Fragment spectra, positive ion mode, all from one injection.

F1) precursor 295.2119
89.060|100 <C4H9O2+>
133.086|29
101.096|15 <C6H13O+ (C8H18O5 lost)>
145.123|11 <C8H17O2+ (C6H14O4 lost)>
177.113|4 <C8H17O4+ (C6H14O2 lost)>
Ion formula C14H31O6+; adduct and structure open. Observed at 5.9 min.

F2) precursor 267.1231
207.102|100 <C12H15O3+ (C2H4O2 lost)>
203.107|93 <C13H15O2+ (CH2O2 + H2O lost)>
249.149|87
149.096|77 <C10H13O+ (C4H6O4 lost)>
165.055|73 <C9H9O3+ (C5H10O2 lost)>
231.138|69
221.118|58 <C13H17O3+ (CH2O2 lost)>
123.081|55 <C8H11O+ (C6H8O4 lost)>
189.091|53 <C12H13O2+ (C2H6O3 lost)>
189.128|52 <C13H17O+ (CH2O4 lost)>
119.086|51 <C9H11+ (C5H8O5 lost)>
267.123|51 <precursor>
203.143|49
95.086|46 <C7H11+ (C7H8O5 lost)>
175.112|46 <C12H15O+ (C2H4O4 lost)>
107.086|44 <C8H11+ (C6H8O5 lost)>
145.101|44 <C11H13+ (C3H6O5 lost)>
231.103|44
105.070|43 <C8H9+ (C6H10O5 lost)>
133.101|42
147.117|41 <C11H15+ (C3H4O5 lost)>
161.096|41 <C11H13O+ (C3H6O4 lost)>
93.070|41 <C7H9+ (C7H10O5 lost)>
171.117|38 <C13H15+ (CH4O5 lost)>
249.113|38 <C14H17O4+ (H2O lost)>
81.070|38 <C6H9+ (C8H10O5 lost)>
121.101|36 <C9H13+ (C5H6O5 lost)>
161.133|35 <C12H17+ (C2H2O5 lost)>
Ion formula C14H19O5+; adduct and structure open. Observed at 5.9 min.

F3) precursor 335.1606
257.129|100 <C15H17N2O2+ (C2H6O3 lost)>
285.124|60 <C16H17N2O3+ (CH6O2 lost)>
303.134|49 <C16H19N2O4+ (CH4O lost)>
229.134|11 <C14H17N2O+ (C3H6O4 lost)>
243.114|10 <C14H15N2O2+ (C3H8O3 lost)>
259.145|5 <C15H19N2O2+ (C2H4O3 lost)>
C17H23N2O5+; most likely C17H22N2O5 as [M+H]+. No structure assigned. Observed at 5.9 min.

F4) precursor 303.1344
257.129|100 <C15H17N2O2+ (CH2O2 lost)>
285.124|56 <C16H17N2O3+ (H2O lost)>
219.023|17
229.135|17 <C14H17N2O+ (C2H2O3 lost)>
303.133|16 <precursor>
243.115|14
285.152|8
285.225|7
95.086|5 <C7H11+>
81.070|4 <C6H9+>
267.141|4
257.154|4
Ion formula C16H19N2O4+; adduct and structure open. Observed at 5.9 min.

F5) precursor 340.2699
295.212|100 <C14H31O6+ (C2H7N lost)>
89.060|88 <C4H9O2+>
133.086|56
145.123|30 <C8H17O2+ (C8H21NO4 lost)>
131.071|27 <C6H11O3+>
340.274|20 <precursor>
177.113|18 <C8H17O4+ (C8H21NO2 lost)>
101.096|16 <C6H13O+>
239.149|15 <C10H23O6+ (C6H15N lost)>
126.092|13
189.149|12
117.091|11 <C6H13O2+>
83.086|10 <C6H11+>
117.055|8 <C5H9O3+>
129.091|7 <C7H13O2+>
305.141|6
87.044|6 <C4H7O2+>
264.114|6
103.076|4 <C5H11O2+>
322.174|4
115.076|4 <C6H11O2+>
251.186|4 <C12H27O5+ (C4H11NO lost)>
C16H38NO6+; most likely C16H34O6 as [M+NH4]+. No structure assigned. Observed at 5.9 min.
Candidates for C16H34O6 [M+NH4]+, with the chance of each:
  CCCCOCCOCCOCCOCCOCCOCC (8%)
  2-[2-[2-[2-(2-hexoxyethoxy)ethoxy]ethoxy]ethoxy]ethanol, CCCCCCOCCOCCOCCOCCOCCO (8%)
  none of these (84%)

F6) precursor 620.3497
117.055|100 <C5H9O3+>
89.060|35 <C4H9O2+>
133.086|21
161.081|10 <C7H13O4+>
147.102|6 <C7H15O3+>
103.076|6 <C5H11O2+>
87.044|6 <C4H7O2+>
177.112|5 <C8H17O4+>
C26H54NO15+; most likely C26H50O15 as [M+NH4]+. No structure assigned. Class: Carboxylic acids and derivatives. Observed at 5.9 min.
Candidates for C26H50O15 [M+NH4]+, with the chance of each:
  COC(=O)COCCOCCOCCOCCOCCOCCOCCOCCOCCOCCOCC(=O)OC (45%)
  O=C(O)CCOCCOCCOCCOCCOCCOCCOCCOCCOCCOCCOCCC(=O)O (24%)
  none of these (31%)

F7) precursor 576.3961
89.060|100 <C4H9O2+>
133.086|73
117.091|25
177.112|19 <C8H17O4+>
87.044|13 <C4H7O2+>
327.202|11 <C14H31O8+>
175.133|7
131.070|6 <C6H11O3+>
103.076|6
147.102|5
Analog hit: undecaethylene glycol | OCCOCCOCCOCCOCCOCCOCCOCCOCCOCCOCCO | [M+NH4]+ | delta +56.0626 | +C4H8. Likely C26H54O12, observed as [M+NH4]+. The link is tentative. Observed at 5.9 min.

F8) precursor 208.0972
108.045|100 <C6H6NO+ (C5H8O2 lost)>
101.060|62 <C5H9O2+ (C6H5NO lost)>
180.102|56 <C10H14NO2+ (CO lost)>
120.081|48 <C8H10N+ (C3H4O3 lost)>
122.060|36 <C7H8NO+ (C4H6O2 lost)>
150.091|25 <C9H12NO+ (C2H2O2 lost)>
208.097|24 <precursor>
80.050|24 <C5H6N+ (C6H8O3 lost)>
162.091|23 <C10H12NO+ (CH2O2 lost)>
148.076|18 <C9H10NO+ (C2H4O2 lost)>
83.049|12 <C5H7O+ (C6H7NO2 lost)>
190.059|8
94.065|7 <C6H8N+ (C5H6O3 lost)>
134.096|7 <C9H12N+ (C2H2O3 lost)>
190.085|6
Ion formula C11H14NO3+; adduct and structure open. Observed at 5.9 min.
Candidates, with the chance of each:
  5-[2-formyl-5-(hydroxymethyl)pyrrol-1-yl]pentanoic acid, O=Cc1ccc(CO)n1CCCCC(=O)O as [M+H-H2O]+ (in silico) (6%)
  CC(C)C1C(=O)OCc2ccc(C=O)n21 as [M+H]+ (6%)
  CC(CC(=O)O)Cn1c(C=O)ccc1CO as [M+H-H2O]+ (in silico) (3%)
  none of these (85%)

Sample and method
Source given for the study: environmental samples
Instrument: Q Exactive
Study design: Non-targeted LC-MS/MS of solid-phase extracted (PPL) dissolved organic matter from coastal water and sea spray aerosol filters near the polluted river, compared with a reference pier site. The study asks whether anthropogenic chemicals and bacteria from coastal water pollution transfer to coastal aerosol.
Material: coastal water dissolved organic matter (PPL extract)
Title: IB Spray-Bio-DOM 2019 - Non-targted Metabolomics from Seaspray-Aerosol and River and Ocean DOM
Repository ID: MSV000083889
